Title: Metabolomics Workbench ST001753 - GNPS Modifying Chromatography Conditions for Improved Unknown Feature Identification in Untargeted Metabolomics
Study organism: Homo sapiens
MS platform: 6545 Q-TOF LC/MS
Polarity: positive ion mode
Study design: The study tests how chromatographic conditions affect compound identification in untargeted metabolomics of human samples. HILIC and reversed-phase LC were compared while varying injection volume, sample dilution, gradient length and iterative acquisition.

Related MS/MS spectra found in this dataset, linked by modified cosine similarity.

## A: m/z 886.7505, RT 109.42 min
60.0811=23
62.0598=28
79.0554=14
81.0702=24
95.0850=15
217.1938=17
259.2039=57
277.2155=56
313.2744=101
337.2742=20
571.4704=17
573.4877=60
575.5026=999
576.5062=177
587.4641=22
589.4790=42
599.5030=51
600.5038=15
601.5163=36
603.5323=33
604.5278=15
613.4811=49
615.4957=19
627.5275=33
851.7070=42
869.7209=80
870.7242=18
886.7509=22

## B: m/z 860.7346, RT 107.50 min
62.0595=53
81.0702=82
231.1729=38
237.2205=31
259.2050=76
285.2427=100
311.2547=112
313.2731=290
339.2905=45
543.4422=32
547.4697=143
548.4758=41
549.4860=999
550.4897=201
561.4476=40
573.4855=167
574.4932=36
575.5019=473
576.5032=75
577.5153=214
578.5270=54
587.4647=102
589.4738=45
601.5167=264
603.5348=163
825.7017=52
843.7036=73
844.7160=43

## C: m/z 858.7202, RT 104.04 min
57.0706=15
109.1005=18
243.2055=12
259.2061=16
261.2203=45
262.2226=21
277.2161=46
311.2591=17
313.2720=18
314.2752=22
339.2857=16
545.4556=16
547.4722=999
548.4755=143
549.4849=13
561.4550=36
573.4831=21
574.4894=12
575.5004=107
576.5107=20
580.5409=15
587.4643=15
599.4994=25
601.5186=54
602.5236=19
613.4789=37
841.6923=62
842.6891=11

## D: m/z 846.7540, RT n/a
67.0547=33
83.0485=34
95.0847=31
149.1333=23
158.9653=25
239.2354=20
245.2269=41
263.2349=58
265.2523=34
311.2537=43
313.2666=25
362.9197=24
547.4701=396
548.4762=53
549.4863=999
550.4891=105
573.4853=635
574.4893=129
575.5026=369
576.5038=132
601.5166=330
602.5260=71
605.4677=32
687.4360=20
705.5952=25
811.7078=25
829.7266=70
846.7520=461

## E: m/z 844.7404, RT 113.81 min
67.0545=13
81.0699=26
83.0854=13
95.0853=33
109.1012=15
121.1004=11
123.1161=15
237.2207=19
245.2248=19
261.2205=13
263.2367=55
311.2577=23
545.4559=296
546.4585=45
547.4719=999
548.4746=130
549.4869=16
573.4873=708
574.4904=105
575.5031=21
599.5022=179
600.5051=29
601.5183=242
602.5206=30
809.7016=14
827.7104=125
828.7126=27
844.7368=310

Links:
D vs E: delta m/z 2.0137, +H2
C vs E: delta m/z 13.9798, +O -H2
A vs C: delta m/z 28.0303, +C2H4
A vs B: delta m/z 26.0159, +C2H2

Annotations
E: Level 3: TG 50:4 | C53H94O6 | [M+NH4]+.
D: triacylglycerol; TG 50:3; C53H96O6; [M+NH4]+.
C: C53H96NO7+ fits the precursor and fragments; [M+NH4]+ of C53H92O7. Structure not assigned.
A: Formula C55H96O7 ([M+NH4]+), rings plus double bonds: 8. No structure assigned.
B: The ion is C53H98NO7+. Likely class: Glycerolipids.
